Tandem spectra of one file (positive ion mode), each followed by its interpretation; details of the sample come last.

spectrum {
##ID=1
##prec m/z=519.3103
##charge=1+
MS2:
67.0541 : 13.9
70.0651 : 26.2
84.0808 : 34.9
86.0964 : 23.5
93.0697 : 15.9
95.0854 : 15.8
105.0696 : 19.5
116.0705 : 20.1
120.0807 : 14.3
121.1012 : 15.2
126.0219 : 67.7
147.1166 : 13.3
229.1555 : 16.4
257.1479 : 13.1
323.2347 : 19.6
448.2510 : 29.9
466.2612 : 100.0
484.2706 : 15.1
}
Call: Likely formula C25H43NO7S ([M+NH4]+, ion C25H47N2O7S+). Likely class: Steroids and steroid derivatives. Elutes at 4.5 min.
Assigned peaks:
67.0541 C5H7+
70.0651 C4H8N+
84.0808 C5H10N+
86.0964 C5H12N+
93.0697 C7H9+
95.0854 C7H11+
105.0696 C8H9+
116.0705 C5H10NO2+
120.0807 C8H10N+
121.1012 C9H13+
126.0219 C2H8NO3S+
147.1166 C11H15+
229.1555 C11H21N2O3+
323.2347 C15H35N2O3S+
448.2510 C25H38NO4S+ loss of H9NO3
466.2612 C25H40NO5S+ loss of 2 H2O + NH3
484.2706 C25H42NO6S+ loss of H2O + NH3
Structure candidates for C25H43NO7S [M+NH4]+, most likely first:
CC(CC(=O)NCCS(=O)(=O)O)C1CCC2C3C(O)CC4CC(O)CCC4(C)C3CC(O)C12C: 16%
CC(CC(=O)NCCS(=O)(=O)O)C1CCC2C3C(O)C(O)C4CC(O)CCC4(C)C3CCC12C (in silico): 12%
CC12CCC(O)CC1CC(O)C1C2CC(O)C2(C)C(CCCC(=O)NCCS(=O)(=O)O)CCC12: 4%
none of these: 68%

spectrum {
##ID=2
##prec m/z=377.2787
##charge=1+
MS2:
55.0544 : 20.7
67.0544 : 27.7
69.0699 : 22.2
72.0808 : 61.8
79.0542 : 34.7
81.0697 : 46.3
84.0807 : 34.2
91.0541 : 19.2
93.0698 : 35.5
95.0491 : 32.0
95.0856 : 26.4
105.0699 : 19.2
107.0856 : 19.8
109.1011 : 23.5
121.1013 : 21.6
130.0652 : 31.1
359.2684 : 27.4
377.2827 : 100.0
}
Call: Unknown. Elutes at 4.5 min.

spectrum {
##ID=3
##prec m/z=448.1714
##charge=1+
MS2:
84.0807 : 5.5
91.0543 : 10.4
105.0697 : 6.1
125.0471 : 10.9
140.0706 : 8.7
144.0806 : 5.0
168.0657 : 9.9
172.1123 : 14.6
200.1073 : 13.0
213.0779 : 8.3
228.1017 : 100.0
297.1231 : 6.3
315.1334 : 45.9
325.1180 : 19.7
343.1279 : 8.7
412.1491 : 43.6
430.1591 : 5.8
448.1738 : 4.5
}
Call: C21H26N3O8+ fits the precursor and fragments; [M+H]+ of C21H25N3O8. Structure not assigned. Elutes at 4.6 min.
Assigned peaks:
84.0807 C5H10N+
91.0543 C7H7+
105.0697 C8H9+
125.0471 C6H7NO2+•
140.0706 C7H10NO2+
144.0806 C10H10N+
168.0657 C8H10NO3+
172.1123 C12H14N+
200.1073 C13H14NO+
228.1017 C14H14NO2+
297.1231 C17H17N2O3+
315.1334 C17H19N2O4+
325.1180 C18H17N2O4+
343.1279 C18H19N2O5+
412.1491 C21H22N3O6+ loss of 2 H2O
430.1591 C21H24N3O7+ loss of H2O
448.1738 C21H26N3O8+ precursor

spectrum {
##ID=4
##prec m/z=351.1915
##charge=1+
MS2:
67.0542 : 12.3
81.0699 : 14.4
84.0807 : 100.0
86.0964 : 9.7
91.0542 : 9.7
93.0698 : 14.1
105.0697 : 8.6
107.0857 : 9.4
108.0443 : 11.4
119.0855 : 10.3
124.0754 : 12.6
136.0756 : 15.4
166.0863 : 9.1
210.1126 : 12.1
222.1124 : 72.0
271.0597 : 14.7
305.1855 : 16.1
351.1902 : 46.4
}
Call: Likely formula C18H26N2O5 ([M+H]+, ion C18H27N2O5+). Elutes at 4.6 min.
Assigned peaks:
67.0542 C5H7+
81.0699 C6H9+
84.0807 C5H10N+
86.0964 C5H12N+
91.0542 C7H7+
93.0698 C7H9+
105.0697 C8H9+
107.0857 C8H11+
108.0443 C6H6NO+
119.0855 C9H11+
124.0754 C7H10NO+
136.0756 C8H10NO+
166.0863 C9H12NO2+
210.1126 C11H16NO3+
222.1124 C12H16NO3+
305.1855 C17H25N2O3+ loss of CH2O2
351.1902 C18H27N2O5+ precursor

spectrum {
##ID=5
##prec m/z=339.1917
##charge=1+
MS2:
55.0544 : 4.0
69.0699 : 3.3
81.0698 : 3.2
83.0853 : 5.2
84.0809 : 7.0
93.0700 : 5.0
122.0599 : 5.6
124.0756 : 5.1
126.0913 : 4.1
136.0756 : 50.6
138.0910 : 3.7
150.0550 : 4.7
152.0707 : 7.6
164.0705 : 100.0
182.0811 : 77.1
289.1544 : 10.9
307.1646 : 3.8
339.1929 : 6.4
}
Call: Ion formula probably C17H27N2O5+. This ion alone may not settle the call. Elutes at 4.6 min.
Assigned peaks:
55.0544 C4H7+
83.0853 C6H11+
84.0809 C5H10N+
93.0700 C7H9+
122.0599 C7H8NO+
124.0756 C7H10NO+
126.0913 C7H12NO+
136.0756 C8H10NO+
150.0550 C8H8NO2+
152.0707 C8H10NO2+
164.0705 C9H10NO2+
182.0811 C9H12NO3+
289.1544 C16H21N2O3+ loss of CH6O2
339.1929 C17H27N2O5+ precursor

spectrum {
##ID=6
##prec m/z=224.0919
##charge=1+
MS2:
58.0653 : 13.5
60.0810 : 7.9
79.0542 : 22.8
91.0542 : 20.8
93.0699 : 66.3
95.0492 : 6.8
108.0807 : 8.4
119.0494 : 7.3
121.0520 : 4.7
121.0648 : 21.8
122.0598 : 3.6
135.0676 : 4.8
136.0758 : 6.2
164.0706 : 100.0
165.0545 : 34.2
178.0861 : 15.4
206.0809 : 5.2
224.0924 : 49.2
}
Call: Ion formula C11H14NO4+; adduct and structure open. Elutes at 4.6 min.
Assigned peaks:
58.0653 C3H8N+
60.0810 C3H10N+
79.0542 C6H7+
91.0542 C7H7+
93.0699 C7H9+
95.0492 C6H7O+
108.0807 C7H10N+
119.0494 C8H7O+
121.0648 C8H9O+
136.0758 C8H10NO+ loss of C3H4O3
164.0706 C9H10NO2+ loss of C2H4O2
165.0545 C9H9O3+ loss of C2H5NO
178.0861 C10H12NO2+ loss of CH2O2
206.0809 C11H12NO3+ loss of H2O
224.0924 C11H14NO4+ precursor

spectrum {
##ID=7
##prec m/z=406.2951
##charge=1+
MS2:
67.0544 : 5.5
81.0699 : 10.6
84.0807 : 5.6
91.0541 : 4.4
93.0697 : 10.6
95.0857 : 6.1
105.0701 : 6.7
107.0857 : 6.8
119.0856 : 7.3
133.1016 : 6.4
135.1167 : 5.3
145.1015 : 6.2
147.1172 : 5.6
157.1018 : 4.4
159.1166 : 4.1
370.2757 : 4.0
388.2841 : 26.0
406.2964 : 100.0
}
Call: Ion formula C24H40NO4+; adduct and structure open. Elutes at 4.7 min.
Assigned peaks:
67.0544 C5H7+
81.0699 C6H9+
84.0807 C5H10N+
91.0541 C7H7+
93.0697 C7H9+
95.0857 C7H11+
105.0701 C8H9+
107.0857 C8H11+
119.0856 C9H11+
133.1016 C10H13+
135.1167 C10H15+
145.1015 C11H13+
147.1172 C11H15+
157.1018 C12H13+
159.1166 C12H15+
388.2841 C24H38NO3+ loss of H2O
406.2964 C24H40NO4+ precursor
Structure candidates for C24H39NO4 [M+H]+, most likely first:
CC12CCC3C(CCC4CC(=O)C(=CN(CCO)CCO)CC43C)C1CCC2O: 24%
CC(CCC(=O)O)C1CCC2C3C(=NO)CC4CC(O)CCC4(C)C3CCC12C: 12%
CC(CCC(=O)O)C1CCC2C3NC(=O)CC4CC(O)CCC4(C)C3CCC12C: 7%
CC(CCC(=O)O)C1CCC2C3CCC4CC(O)CCC4(C)C3CC(=O)NC12C: 7%
none of these: 50%

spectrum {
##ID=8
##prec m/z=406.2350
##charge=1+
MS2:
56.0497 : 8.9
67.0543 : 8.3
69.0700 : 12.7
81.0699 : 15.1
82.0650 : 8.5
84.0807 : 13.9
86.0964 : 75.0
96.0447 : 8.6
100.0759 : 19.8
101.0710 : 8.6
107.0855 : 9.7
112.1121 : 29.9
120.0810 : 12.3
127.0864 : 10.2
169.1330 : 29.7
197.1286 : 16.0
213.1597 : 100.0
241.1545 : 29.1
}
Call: Likely formula C21H31N3O5 ([M+H]+, ion C21H32N3O5+). Elutes at 4.8 min.
Assigned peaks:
56.0497 C3H6N+
67.0543 C5H7+
69.0700 C5H9+
81.0699 C6H9+
82.0650 C5H8N+
84.0807 C5H10N+
86.0964 C5H12N+
96.0447 C5H6NO+
100.0759 C5H10NO+
101.0710 C4H9N2O+
107.0855 C8H11+
112.1121 C7H14N+
120.0810 C8H10N+
127.0864 C6H11N2O+
169.1330 C9H17N2O+
197.1286 C10H17N2O2+
213.1597 C11H21N2O2+
241.1545 C12H21N2O3+

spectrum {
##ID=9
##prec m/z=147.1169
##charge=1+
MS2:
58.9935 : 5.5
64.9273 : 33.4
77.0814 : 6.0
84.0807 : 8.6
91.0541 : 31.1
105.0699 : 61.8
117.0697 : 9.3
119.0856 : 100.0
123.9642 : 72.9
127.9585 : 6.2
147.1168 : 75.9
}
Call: Ion formula C11H15+; adduct and structure open. Elutes at 4.8 min.
Assigned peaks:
91.0541 C7H7+ loss of C4H8
105.0699 C8H9+ loss of C3H6
117.0697 C9H9+ loss of C2H6
119.0856 C9H11+ loss of C2H4
147.1168 C11H15+ precursor
Structure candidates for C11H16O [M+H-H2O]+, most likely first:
p-tert-Butylbenzyl alcohol, CC(C)(C)c1ccc(CO)cc1: 35%
2-tert-butyl-4-methylidenecyclohexa-2,5-dien-1-ol, C=C1C=CC(O)C(C(C)(C)C)=C1: 5%
none of these: 60%

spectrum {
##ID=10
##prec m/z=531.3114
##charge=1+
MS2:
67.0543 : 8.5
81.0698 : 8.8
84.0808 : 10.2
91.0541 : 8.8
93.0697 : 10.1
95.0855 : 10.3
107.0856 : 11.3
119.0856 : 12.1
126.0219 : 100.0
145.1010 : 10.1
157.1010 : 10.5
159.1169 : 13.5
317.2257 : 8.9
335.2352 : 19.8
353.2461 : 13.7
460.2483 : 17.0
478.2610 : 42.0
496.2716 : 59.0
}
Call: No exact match. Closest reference: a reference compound, CC(CCC(=O)O)C1CCC2C3C(O)CC4CC(NCCS(=O)(=O)O)CCC4(C)C3CCC12C ([M+NH4]+ 517.3306), shifted by +13.9793 (+O -H2). (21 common, 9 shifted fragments) Ion C26H47N2O7S+, neutral C26H43NO7S. Treat the relationship as a lead only. Elutes at 5.0 min.
Assigned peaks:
81.0698 C6H9+
93.0697 C7H9+
95.0855 C7H11+
107.0856 C8H11+
119.0856 C9H11+
126.0219 C2H8NO3S+
145.1010 C11H13+
159.1169 C12H15+
460.2483 C23H40O7S+•
478.2610 C26H40NO5S+ loss of 2 H2O + NH3
496.2716 C26H42NO6S+ loss of H2O + NH3

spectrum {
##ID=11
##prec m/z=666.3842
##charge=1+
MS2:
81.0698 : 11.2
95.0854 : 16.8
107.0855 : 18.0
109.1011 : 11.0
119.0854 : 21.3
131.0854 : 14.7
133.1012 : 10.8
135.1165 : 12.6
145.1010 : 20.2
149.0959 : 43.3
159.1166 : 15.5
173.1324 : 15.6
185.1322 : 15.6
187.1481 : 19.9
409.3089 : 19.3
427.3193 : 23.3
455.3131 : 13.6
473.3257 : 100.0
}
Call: Likely formula C35H52O11 ([M+NH4]+, ion C35H56NO11+). Elutes at 5.1 min.
Assigned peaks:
81.0698 C6H9+
95.0854 C7H11+
107.0855 C8H11+
109.1011 C8H13+
119.0854 C9H11+
131.0854 C10H11+
133.1012 C10H13+
135.1165 C10H15+
145.1010 C11H13+
149.0959 C10H13O+
159.1166 C12H15+
173.1324 C13H17+
185.1322 C14H17+
187.1481 C14H19+
409.3089 C28H41O2+
427.3193 C28H43O3+
455.3131 C29H43O4+
473.3257 C29H45O5+

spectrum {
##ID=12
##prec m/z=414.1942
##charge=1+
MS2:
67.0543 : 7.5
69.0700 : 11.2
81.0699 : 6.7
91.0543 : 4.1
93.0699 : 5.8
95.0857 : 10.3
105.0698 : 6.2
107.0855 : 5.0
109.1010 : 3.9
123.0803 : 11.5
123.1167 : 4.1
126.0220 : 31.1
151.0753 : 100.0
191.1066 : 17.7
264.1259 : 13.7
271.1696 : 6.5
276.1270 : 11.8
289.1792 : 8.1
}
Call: Likely formula C20H31NO6S ([M+H]+, ion C20H32NO6S+). Likely class: Benzopyrans. Elutes at 5.2 min.
Assigned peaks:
67.0543 C5H7+
69.0700 C5H9+
81.0699 C6H9+
91.0543 C7H7+
93.0699 C7H9+
95.0857 C7H11+
105.0698 C8H9+
107.0855 C8H11+
123.0803 C8H11O+
123.1167 C9H15+
126.0220 C2H8NO3S+
151.0753 C9H11O2+
191.1066 C12H15O2+
264.1259 C11H22NO4S+
271.1696 C18H23O2+
276.1270 C12H22NO4S+
289.1792 C18H25O3+
Structure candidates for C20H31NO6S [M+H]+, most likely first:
Cc1c(O)cc2c(c1C)OC(C)(CCCC(C)C(=O)NCCS(=O)(=O)O)CC2 (in silico): 21%
none of these: 79%

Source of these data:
Organism or sample type: Mus musculus
Instrument: Q Exactive
Run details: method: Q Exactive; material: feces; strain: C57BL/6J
Title: Hyperglycemic Gut Antibiotic Resilience
